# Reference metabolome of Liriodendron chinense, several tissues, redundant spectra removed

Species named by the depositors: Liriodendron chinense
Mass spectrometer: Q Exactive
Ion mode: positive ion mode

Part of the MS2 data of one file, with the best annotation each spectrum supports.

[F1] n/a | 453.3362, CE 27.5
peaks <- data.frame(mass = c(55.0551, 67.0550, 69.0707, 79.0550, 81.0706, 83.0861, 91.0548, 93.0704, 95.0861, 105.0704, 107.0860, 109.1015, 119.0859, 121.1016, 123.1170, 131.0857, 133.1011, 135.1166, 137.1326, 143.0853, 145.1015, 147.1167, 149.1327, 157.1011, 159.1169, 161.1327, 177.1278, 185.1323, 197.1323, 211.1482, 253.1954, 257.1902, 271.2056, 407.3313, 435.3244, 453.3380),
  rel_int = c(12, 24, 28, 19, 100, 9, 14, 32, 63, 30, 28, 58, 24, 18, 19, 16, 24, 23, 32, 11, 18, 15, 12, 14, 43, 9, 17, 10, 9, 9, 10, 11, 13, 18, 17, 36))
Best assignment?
Composition C30H45O3+; not identified further. Estimated probability 1.00.
Peak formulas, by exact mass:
- 55.0551: C4H7+
- 67.0550: C5H7+
- 69.0707: C5H9+
- 79.0550: C6H7+
- 81.0706: C6H9+
- 83.0861: C6H11+
- 91.0548: C7H7+
- 93.0704: C7H9+
- 95.0861: C7H11+
- 105.0704: C8H9+
- 107.0860: C8H11+
- 109.1015: C8H13+
- 119.0859: C9H11+
- 121.1016: C9H13+
- 123.1170: C9H15+
- 131.0857: C10H11+
- 133.1011: C10H13+
- 135.1166: C10H15+
- 137.1326: C10H17+
- 143.0853: C11H11+
- 145.1015: C11H13+
- 147.1167: C11H15+
- 149.1327: C11H17+
- 157.1011: C12H13+
- 159.1169: C12H15+
- 161.1327: C12H17+
- 177.1278: C12H17O+
- 185.1323: C14H17+
- 197.1323: C15H17+
- 211.1482: C16H19+
- 253.1954: C19H25+
- 257.1902: C18H25O+
- 271.2056: C19H27O+
- 407.3313: C29H43O+ loss of CH2O2
- 453.3380: C30H45O3+ precursor

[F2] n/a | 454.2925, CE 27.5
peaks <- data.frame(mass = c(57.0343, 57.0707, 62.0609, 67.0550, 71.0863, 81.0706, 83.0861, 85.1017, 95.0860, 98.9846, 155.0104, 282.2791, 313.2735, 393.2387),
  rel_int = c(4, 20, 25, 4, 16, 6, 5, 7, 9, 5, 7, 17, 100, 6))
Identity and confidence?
Level 3: LPE 16:0 | C21H44NO7P | [M+H]+.
Peak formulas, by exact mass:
- 57.0343: C3H5O+
- 57.0707: C4H9+
- 62.0609: C2H8NO+
- 67.0550: C5H7+
- 71.0863: C5H11+
- 81.0706: C6H9+
- 83.0861: C6H11+
- 85.1017: C6H13+
- 95.0860: C7H11+
- 98.9846: H4O4P+
- 155.0104: C3H8O5P+
- 282.2791: C18H36NO+
- 313.2735: C19H37O3+

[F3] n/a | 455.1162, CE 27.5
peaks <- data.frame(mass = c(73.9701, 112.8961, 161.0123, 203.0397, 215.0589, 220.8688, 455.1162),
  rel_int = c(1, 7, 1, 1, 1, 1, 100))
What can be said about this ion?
Not annotated.

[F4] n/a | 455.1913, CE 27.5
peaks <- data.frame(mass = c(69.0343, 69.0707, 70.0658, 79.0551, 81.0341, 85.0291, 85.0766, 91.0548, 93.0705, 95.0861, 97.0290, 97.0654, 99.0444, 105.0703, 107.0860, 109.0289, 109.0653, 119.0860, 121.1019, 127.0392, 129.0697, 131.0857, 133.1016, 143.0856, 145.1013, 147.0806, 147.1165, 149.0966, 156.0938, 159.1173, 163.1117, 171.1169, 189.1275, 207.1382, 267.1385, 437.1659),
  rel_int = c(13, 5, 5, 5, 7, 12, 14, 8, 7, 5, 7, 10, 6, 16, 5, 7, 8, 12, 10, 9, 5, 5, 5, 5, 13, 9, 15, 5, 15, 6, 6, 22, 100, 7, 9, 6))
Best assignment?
Composition C22H31O10+; not identified further. Estimated probability 0.90.
Peak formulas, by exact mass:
- 69.0343: C4H5O+
- 69.0707: C5H9+
- 79.0551: C6H7+
- 81.0341: C5H5O+
- 85.0291: C4H5O2+
- 91.0548: C7H7+
- 93.0705: C7H9+
- 95.0861: C7H11+
- 97.0290: C5H5O2+
- 97.0654: C6H9O+
- 99.0444: C5H7O2+
- 105.0703: C8H9+
- 107.0860: C8H11+
- 109.0289: C6H5O2+
- 109.0653: C7H9O+
- 119.0860: C9H11+
- 121.1019: C9H13+
- 127.0392: C6H7O3+
- 129.0697: C10H9+
- 131.0857: C10H11+
- 133.1016: C10H13+
- 143.0856: C11H11+
- 145.1013: C11H13+
- 147.0806: C10H11O+
- 147.1165: C11H15+
- 149.0966: C10H13O+
- 156.0938: C12H12+•
- 159.1173: C12H15+
- 163.1117: C11H15O+
- 171.1169: C13H15+
- 189.1275: C13H17O+
- 207.1382: C13H19O2+

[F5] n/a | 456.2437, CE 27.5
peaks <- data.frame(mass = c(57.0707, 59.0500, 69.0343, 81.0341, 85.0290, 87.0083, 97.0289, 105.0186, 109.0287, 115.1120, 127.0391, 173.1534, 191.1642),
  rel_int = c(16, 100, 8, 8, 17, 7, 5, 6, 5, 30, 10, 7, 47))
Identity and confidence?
Ion C19H38NO11+, likely [M+NH4]+ of C19H34O11; structure open. Estimated probability 0.99.
Peak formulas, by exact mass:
- 57.0707: C4H9+
- 59.0500: C3H7O+
- 69.0343: C4H5O+
- 81.0341: C5H5O+
- 85.0290: C4H5O2+
- 87.0083: C3H3O3+
- 97.0289: C5H5O2+
- 105.0186: C3H5O4+
- 109.0287: C6H5O2+
- 115.1120: C7H15O+
- 127.0391: C6H7O3+
- 173.1534: C10H21O2+
- 191.1642: C10H23O3+

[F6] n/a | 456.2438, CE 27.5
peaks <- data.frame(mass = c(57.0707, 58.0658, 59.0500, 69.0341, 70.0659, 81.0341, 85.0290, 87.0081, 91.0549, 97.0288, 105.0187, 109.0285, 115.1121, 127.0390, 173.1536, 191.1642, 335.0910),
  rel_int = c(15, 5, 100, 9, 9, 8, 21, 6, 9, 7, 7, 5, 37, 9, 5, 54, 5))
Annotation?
Ion C19H38NO11+, likely [M+NH4]+ of C19H34O11; structure open. Estimated probability 0.98.
Peak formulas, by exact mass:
- 57.0707: C4H9+
- 59.0500: C3H7O+
- 69.0341: C4H5O+
- 81.0341: C5H5O+
- 85.0290: C4H5O2+
- 87.0081: C3H3O3+
- 91.0549: C7H7+
- 97.0288: C5H5O2+
- 105.0187: C3H5O4+
- 109.0285: C6H5O2+
- 115.1121: C7H15O+
- 127.0390: C6H7O3+
- 173.1536: C10H21O2+
- 191.1642: C10H23O3+

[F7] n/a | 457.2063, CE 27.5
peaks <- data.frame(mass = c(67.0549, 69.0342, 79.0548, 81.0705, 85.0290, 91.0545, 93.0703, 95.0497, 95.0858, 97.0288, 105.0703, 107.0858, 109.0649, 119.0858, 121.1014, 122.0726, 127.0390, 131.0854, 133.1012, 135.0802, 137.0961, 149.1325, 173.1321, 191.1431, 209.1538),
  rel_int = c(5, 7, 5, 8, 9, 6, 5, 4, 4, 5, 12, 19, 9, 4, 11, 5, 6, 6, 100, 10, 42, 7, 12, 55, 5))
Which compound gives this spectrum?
Composition C22H33O10+; not identified further. Class: Fatty Acyls. Estimated probability 0.98.
Peak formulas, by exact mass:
- 67.0549: C5H7+
- 69.0342: C4H5O+
- 79.0548: C6H7+
- 81.0705: C6H9+
- 85.0290: C4H5O2+
- 91.0545: C7H7+
- 93.0703: C7H9+
- 95.0497: C6H7O+
- 95.0858: C7H11+
- 97.0288: C5H5O2+
- 105.0703: C8H9+
- 107.0858: C8H11+
- 109.0649: C7H9O+
- 119.0858: C9H11+
- 121.1014: C9H13+
- 127.0390: C6H7O3+
- 131.0854: C10H11+
- 133.1012: C10H13+
- 135.0802: C9H11O+
- 137.0961: C9H13O+
- 149.1325: C11H17+
- 173.1321: C13H17+
- 191.1431: C13H19O+
- 209.1538: C13H21O2+

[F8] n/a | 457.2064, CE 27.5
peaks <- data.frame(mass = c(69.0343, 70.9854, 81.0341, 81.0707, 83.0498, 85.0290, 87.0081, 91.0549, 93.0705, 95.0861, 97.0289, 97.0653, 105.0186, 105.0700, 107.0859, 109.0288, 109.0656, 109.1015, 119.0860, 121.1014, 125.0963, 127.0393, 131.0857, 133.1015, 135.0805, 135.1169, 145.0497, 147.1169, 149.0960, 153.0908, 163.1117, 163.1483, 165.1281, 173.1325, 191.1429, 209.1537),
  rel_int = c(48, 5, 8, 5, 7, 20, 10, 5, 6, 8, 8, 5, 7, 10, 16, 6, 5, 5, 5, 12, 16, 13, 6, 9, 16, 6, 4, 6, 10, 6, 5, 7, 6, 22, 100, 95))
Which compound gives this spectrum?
Composition C22H33O10+; not identified further. Estimated probability 0.99.
Peak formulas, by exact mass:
- 69.0343: C4H5O+
- 81.0341: C5H5O+
- 81.0707: C6H9+
- 83.0498: C5H7O+
- 85.0290: C4H5O2+
- 87.0081: C3H3O3+
- 91.0549: C7H7+
- 93.0705: C7H9+
- 95.0861: C7H11+
- 97.0289: C5H5O2+
- 97.0653: C6H9O+
- 105.0186: C3H5O4+
- 105.0700: C8H9+
- 107.0859: C8H11+
- 109.0288: C6H5O2+
- 109.0656: C7H9O+
- 109.1015: C8H13+
- 119.0860: C9H11+
- 121.1014: C9H13+
- 125.0963: C8H13O+
- 127.0393: C6H7O3+
- 131.0857: C10H11+
- 133.1015: C10H13+
- 135.0805: C9H11O+
- 135.1169: C10H15+
- 145.0497: C6H9O4+
- 147.1169: C11H15+
- 149.0960: C10H13O+
- 153.0908: C9H13O2+
- 163.1117: C11H15O+
- 163.1483: C12H19+
- 165.1281: C11H17O+
- 173.1325: C13H17+
- 191.1429: C13H19O+
- 209.1537: C13H21O2+

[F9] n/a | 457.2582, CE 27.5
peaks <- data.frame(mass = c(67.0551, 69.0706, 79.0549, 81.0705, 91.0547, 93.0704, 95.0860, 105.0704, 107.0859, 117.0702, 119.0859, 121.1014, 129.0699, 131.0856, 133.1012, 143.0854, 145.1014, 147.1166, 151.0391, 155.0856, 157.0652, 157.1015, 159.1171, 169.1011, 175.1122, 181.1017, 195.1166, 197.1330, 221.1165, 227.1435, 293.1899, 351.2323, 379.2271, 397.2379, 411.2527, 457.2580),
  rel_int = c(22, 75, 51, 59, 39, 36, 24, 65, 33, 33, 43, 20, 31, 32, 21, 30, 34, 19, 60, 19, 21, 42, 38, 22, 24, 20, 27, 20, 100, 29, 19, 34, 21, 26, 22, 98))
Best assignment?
Composition C27H37O6+; not identified further. Estimated probability 0.97.
Peak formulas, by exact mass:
- 67.0551: C5H7+
- 69.0706: C5H9+
- 79.0549: C6H7+
- 81.0705: C6H9+
- 91.0547: C7H7+
- 93.0704: C7H9+
- 95.0860: C7H11+
- 105.0704: C8H9+
- 107.0859: C8H11+
- 117.0702: C9H9+
- 119.0859: C9H11+
- 121.1014: C9H13+
- 129.0699: C10H9+
- 131.0856: C10H11+
- 133.1012: C10H13+
- 143.0854: C11H11+
- 145.1014: C11H13+
- 147.1166: C11H15+
- 151.0391: C8H7O3+
- 155.0856: C12H11+
- 157.0652: C11H9O+
- 157.1015: C12H13+
- 159.1171: C12H15+
- 169.1011: C13H13+
- 175.1122: C12H15O+
- 181.1017: C14H13+
- 195.1166: C15H15+
- 197.1330: C15H17+
- 221.1165: C13H17O3+
- 227.1435: C16H19O+
- 293.1899: C21H25O+
- 351.2323: C24H31O2+
- 379.2271: C25H31O3+ loss of C2H6O3
- 397.2379: C25H33O4+ loss of C2H4O2
- 411.2527: C26H35O4+ loss of CH2O2
- 457.2580: C27H37O6+ precursor

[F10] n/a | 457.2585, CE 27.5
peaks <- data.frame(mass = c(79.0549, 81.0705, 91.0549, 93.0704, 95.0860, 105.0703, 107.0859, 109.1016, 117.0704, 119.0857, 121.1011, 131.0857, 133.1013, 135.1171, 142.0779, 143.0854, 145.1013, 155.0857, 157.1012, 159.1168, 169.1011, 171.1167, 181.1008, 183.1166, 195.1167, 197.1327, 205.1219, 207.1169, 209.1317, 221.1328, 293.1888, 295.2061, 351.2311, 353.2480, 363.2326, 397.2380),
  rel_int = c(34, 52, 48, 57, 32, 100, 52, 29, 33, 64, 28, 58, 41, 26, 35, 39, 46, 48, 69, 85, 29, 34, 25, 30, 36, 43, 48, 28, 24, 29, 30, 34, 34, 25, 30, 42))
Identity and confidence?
Composition C27H37O6+; not identified further. Estimated probability 0.93.
Peak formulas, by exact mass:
- 79.0549: C6H7+
- 81.0705: C6H9+
- 91.0549: C7H7+
- 93.0704: C7H9+
- 95.0860: C7H11+
- 105.0703: C8H9+
- 107.0859: C8H11+
- 109.1016: C8H13+
- 117.0704: C9H9+
- 119.0857: C9H11+
- 121.1011: C9H13+
- 131.0857: C10H11+
- 133.1013: C10H13+
- 135.1171: C10H15+
- 142.0779: C11H10+•
- 143.0854: C11H11+
- 145.1013: C11H13+
- 155.0857: C12H11+
- 157.1012: C12H13+
- 159.1168: C12H15+
- 169.1011: C13H13+
- 171.1167: C13H15+
- 181.1008: C14H13+
- 183.1166: C14H15+
- 195.1167: C15H15+
- 197.1327: C15H17+
- 205.1219: C13H17O2+
- 207.1169: C16H15+
- 209.1317: C16H17+
- 221.1328: C17H17+
- 295.2061: C21H27O+
- 353.2480: C24H33O2+
- 363.2326: C25H31O2+ loss of C2H6O4
- 397.2380: C25H33O4+ loss of C2H4O2

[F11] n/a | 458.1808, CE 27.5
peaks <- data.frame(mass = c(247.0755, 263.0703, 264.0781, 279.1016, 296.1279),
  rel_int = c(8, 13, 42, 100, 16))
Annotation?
Tentative composition C24H28NO8+. Estimated probability 0.89.
Peak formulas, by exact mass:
- 247.0755: C17H11O2+
- 263.0703: C17H11O3+
- 264.0781: C17H12O3+•
- 279.1016: C18H15O3+
- 296.1279: C18H18NO3+

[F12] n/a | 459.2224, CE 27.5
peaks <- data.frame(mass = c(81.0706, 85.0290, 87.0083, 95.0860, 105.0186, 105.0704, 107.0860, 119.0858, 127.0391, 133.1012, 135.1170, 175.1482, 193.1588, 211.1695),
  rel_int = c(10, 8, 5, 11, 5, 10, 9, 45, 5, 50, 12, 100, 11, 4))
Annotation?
Composition C22H35O10+; not identified further. Estimated probability 0.99.
Peak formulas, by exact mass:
- 81.0706: C6H9+
- 85.0290: C4H5O2+
- 87.0083: C3H3O3+
- 95.0860: C7H11+
- 105.0186: C3H5O4+
- 105.0704: C8H9+
- 107.0860: C8H11+
- 119.0858: C9H11+
- 127.0391: C6H7O3+
- 133.1012: C10H13+
- 135.1170: C10H15+
- 175.1482: C13H19+
- 193.1588: C13H21O+
- 211.1695: C13H23O2+

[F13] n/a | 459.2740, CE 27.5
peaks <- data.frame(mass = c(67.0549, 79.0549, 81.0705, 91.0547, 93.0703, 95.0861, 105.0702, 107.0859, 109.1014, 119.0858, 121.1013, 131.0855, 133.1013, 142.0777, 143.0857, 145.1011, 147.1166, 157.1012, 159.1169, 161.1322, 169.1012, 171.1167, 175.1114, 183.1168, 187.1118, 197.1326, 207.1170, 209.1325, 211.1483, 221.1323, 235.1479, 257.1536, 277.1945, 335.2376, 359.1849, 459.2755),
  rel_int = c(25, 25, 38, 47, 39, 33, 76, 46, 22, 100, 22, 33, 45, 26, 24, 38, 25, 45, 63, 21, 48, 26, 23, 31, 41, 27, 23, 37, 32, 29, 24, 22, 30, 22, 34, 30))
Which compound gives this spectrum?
Composition C27H39O6+; not identified further. Estimated probability 0.97.
Structure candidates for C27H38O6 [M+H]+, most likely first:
- COC(=O)CCC(C)C1CC=C2C3=CCC4CC(OC(=O)OC)CCC4(C)C3CC(=O)C21C (8%)
- lucidenic acid A, CC(CCC(=O)O)C1CC(=O)C2(C)C3=C(C(=O)CC12C)C1(C)CCC(=O)C(C)(C)C1CC3O (6%)
- other (86%)
Peak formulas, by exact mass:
- 67.0549: C5H7+
- 79.0549: C6H7+
- 81.0705: C6H9+
- 91.0547: C7H7+
- 93.0703: C7H9+
- 95.0861: C7H11+
- 105.0702: C8H9+
- 107.0859: C8H11+
- 109.1014: C8H13+
- 119.0858: C9H11+
- 121.1013: C9H13+
- 131.0855: C10H11+
- 133.1013: C10H13+
- 142.0777: C11H10+•
- 143.0857: C11H11+
- 145.1011: C11H13+
- 147.1166: C11H15+
- 157.1012: C12H13+
- 159.1169: C12H15+
- 161.1322: C12H17+
- 169.1012: C13H13+
- 171.1167: C13H15+
- 175.1114: C12H15O+
- 183.1168: C14H15+
- 187.1118: C13H15O+
- 197.1326: C15H17+
- 207.1170: C16H15+
- 209.1325: C16H17+
- 211.1483: C16H19+
- 221.1323: C17H17+
- 235.1479: C18H19+
- 257.1536: C17H21O2+
- 277.1945: C21H25+
- 335.2376: C24H31O+
- 359.1849: C21H27O5+
- 459.2755: C27H39O6+ precursor

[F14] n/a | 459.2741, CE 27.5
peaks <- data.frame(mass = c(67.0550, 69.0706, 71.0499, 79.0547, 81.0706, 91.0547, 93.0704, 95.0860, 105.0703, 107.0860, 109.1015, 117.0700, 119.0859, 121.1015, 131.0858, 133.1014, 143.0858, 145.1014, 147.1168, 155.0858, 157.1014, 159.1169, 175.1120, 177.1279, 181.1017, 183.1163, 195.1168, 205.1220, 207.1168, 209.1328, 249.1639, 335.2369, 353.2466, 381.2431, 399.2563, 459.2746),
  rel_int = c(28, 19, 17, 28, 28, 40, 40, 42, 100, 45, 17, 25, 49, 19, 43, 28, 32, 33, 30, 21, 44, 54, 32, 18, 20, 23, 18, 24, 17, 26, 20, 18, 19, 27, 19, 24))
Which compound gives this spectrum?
Composition C27H39O6+; not identified further. Estimated probability 0.99.
Peak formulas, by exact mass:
- 67.0550: C5H7+
- 69.0706: C5H9+
- 71.0499: C4H7O+
- 79.0547: C6H7+
- 81.0706: C6H9+
- 91.0547: C7H7+
- 93.0704: C7H9+
- 95.0860: C7H11+
- 105.0703: C8H9+
- 107.0860: C8H11+
- 109.1015: C8H13+
- 117.0700: C9H9+
- 119.0859: C9H11+
- 121.1015: C9H13+
- 131.0858: C10H11+
- 133.1014: C10H13+
- 143.0858: C11H11+
- 145.1014: C11H13+
- 147.1168: C11H15+
- 155.0858: C12H11+
- 157.1014: C12H13+
- 159.1169: C12H15+
- 175.1120: C12H15O+
- 177.1279: C12H17O+
- 181.1017: C14H13+
- 183.1163: C14H15+
- 195.1168: C15H15+
- 205.1220: C13H17O2+
- 207.1168: C16H15+
- 209.1328: C16H17+
- 249.1639: C19H21+
- 335.2369: C24H31O+
- 381.2431: C25H33O3+ loss of C2H6O3
- 459.2746: C27H39O6+ precursor

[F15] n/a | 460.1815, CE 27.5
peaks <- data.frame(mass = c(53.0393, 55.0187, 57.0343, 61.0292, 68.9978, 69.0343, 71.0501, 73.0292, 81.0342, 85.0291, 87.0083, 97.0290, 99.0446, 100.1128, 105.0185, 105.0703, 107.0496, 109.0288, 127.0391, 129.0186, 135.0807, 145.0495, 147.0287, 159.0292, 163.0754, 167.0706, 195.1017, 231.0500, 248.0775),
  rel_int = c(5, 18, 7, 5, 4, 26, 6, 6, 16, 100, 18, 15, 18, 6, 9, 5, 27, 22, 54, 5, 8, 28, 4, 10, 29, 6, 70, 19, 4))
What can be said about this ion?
Ion C20H30NO11+, likely [M+NH4]+ of C20H26O11; structure open. Estimated probability 0.98.
Structure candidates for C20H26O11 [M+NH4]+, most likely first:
- C=CCc1cc(OC)c(OC2OC(COC(=O)CC(=O)O)C(O)C(O)C2O)c(OC)c1 (in silico) (11%)
- other (89%)
Peak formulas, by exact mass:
- 53.0393: C4H5+
- 55.0187: C3H3O+
- 57.0343: C3H5O+
- 61.0292: C2H5O2+
- 68.9978: C3HO2+
- 69.0343: C4H5O+
- 71.0501: C4H7O+
- 73.0292: C3H5O2+
- 81.0342: C5H5O+
- 85.0291: C4H5O2+
- 87.0083: C3H3O3+
- 97.0290: C5H5O2+
- 99.0446: C5H7O2+
- 105.0185: C3H5O4+
- 105.0703: C8H9+
- 107.0496: C7H7O+
- 109.0288: C6H5O2+
- 127.0391: C6H7O3+
- 129.0186: C5H5O4+
- 135.0807: C9H11O+
- 145.0495: C6H9O4+
- 147.0287: C5H7O5+
- 159.0292: C6H7O5+
- 163.0754: C10H11O2+
- 167.0706: C9H11O3+
- 195.1017: C11H15O3+
- 231.0500: C9H11O7+
- 248.0775: C9H14NO7+

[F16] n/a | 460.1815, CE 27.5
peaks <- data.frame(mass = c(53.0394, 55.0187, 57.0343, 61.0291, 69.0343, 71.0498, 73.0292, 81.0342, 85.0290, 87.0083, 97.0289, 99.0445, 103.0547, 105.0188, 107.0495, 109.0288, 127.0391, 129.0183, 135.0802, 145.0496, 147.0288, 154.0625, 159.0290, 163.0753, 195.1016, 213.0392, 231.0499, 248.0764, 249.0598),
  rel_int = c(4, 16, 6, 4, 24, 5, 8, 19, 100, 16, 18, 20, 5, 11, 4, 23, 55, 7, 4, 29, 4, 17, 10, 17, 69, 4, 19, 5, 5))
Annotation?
Ion C20H30NO11+, likely [M+NH4]+ of C20H26O11; structure open. Estimated probability 0.99.
Structure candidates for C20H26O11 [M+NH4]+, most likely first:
- C=CCc1cc(OC)c(OC2OC(COC(=O)CC(=O)O)C(O)C(O)C2O)c(OC)c1 (in silico) (11%)
- other (89%)
Peak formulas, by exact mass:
- 53.0394: C4H5+
- 55.0187: C3H3O+
- 57.0343: C3H5O+
- 61.0291: C2H5O2+
- 69.0343: C4H5O+
- 71.0498: C4H7O+
- 73.0292: C3H5O2+
- 81.0342: C5H5O+
- 85.0290: C4H5O2+
- 87.0083: C3H3O3+
- 97.0289: C5H5O2+
- 99.0445: C5H7O2+
- 103.0547: C8H7+
- 105.0188: C3H5O4+
- 107.0495: C7H7O+
- 109.0288: C6H5O2+
- 127.0391: C6H7O3+
- 129.0183: C5H5O4+
- 135.0802: C9H11O+
- 145.0496: C6H9O4+
- 147.0288: C5H7O5+
- 154.0625: C8H10O3+•
- 159.0290: C6H7O5+
- 163.0753: C10H11O2+
- 195.1016: C11H15O3+
- 213.0392: C9H9O6+
- 231.0499: C9H11O7+
- 248.0764: C9H14NO7+
- 249.0598: C9H13O8+

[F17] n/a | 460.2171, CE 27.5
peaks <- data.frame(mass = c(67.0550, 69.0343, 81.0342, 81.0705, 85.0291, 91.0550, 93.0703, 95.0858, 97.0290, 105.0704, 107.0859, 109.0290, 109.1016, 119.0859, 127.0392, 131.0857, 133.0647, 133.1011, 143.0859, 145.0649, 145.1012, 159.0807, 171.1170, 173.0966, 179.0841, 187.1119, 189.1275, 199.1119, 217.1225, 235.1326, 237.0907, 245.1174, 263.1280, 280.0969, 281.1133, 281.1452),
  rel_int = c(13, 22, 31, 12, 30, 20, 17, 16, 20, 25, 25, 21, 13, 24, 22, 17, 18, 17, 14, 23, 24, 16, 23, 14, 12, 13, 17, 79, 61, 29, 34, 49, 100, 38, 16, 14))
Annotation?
Ion C21H34NO10+, likely [M+NH4]+ of C21H30O10; structure open. Estimated probability 0.98.
Peak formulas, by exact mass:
- 67.0550: C5H7+
- 69.0343: C4H5O+
- 81.0342: C5H5O+
- 81.0705: C6H9+
- 85.0291: C4H5O2+
- 91.0550: C7H7+
- 93.0703: C7H9+
- 95.0858: C7H11+
- 97.0290: C5H5O2+
- 105.0704: C8H9+
- 107.0859: C8H11+
- 109.0290: C6H5O2+
- 109.1016: C8H13+
- 119.0859: C9H11+
- 127.0392: C6H7O3+
- 131.0857: C10H11+
- 133.0647: C9H9O+
- 133.1011: C10H13+
- 143.0859: C11H11+
- 145.0649: C10H9O+
- 145.1012: C11H13+
- 159.0807: C11H11O+
- 171.1170: C13H15+
- 173.0966: C12H13O+
- 187.1119: C13H15O+
- 189.1275: C13H17O+
- 199.1119: C14H15O+
- 217.1225: C14H17O2+
- 235.1326: C14H19O3+
- 237.0907: C16H13O2+
- 245.1174: C15H17O3+
- 263.1280: C15H19O4+

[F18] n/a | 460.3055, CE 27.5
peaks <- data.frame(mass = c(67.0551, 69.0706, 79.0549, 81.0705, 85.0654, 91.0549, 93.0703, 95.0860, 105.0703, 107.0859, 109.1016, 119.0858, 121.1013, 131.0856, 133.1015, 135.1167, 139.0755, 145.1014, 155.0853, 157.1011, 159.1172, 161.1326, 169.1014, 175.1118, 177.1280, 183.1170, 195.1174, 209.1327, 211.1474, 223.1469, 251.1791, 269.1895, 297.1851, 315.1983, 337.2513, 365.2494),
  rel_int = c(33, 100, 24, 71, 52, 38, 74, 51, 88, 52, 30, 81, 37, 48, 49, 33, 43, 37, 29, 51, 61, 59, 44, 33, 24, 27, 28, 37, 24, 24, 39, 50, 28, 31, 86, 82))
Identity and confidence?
Composition C27H42NO5+; not identified further. Estimated probability 0.98.
Structure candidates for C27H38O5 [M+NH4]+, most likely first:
- 22-acetylisocyclocitrinol A, CC=CC(OC(C)=O)C(C)(O)C1CCC2C3=CC(=O)C4CC(=CCC(O)C4)C3CCC21C (16%)
- other (84%)
Peak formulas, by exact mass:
- 67.0551: C5H7+
- 69.0706: C5H9+
- 79.0549: C6H7+
- 81.0705: C6H9+
- 85.0654: C5H9O+
- 91.0549: C7H7+
- 93.0703: C7H9+
- 95.0860: C7H11+
- 105.0703: C8H9+
- 107.0859: C8H11+
- 109.1016: C8H13+
- 119.0858: C9H11+
- 121.1013: C9H13+
- 131.0856: C10H11+
- 133.1015: C10H13+
- 135.1167: C10H15+
- 139.0755: C8H11O2+
- 145.1014: C11H13+
- 155.0853: C12H11+
- 157.1011: C12H13+
- 159.1172: C12H15+
- 161.1326: C12H17+
- 169.1014: C13H13+
- 175.1118: C12H15O+
- 177.1280: C12H17O+
- 183.1170: C14H15+
- 195.1174: C15H15+
- 209.1327: C16H17+
- 211.1474: C16H19+
- 251.1791: C19H23+
- 269.1895: C19H25O+
- 297.1851: C20H25O2+
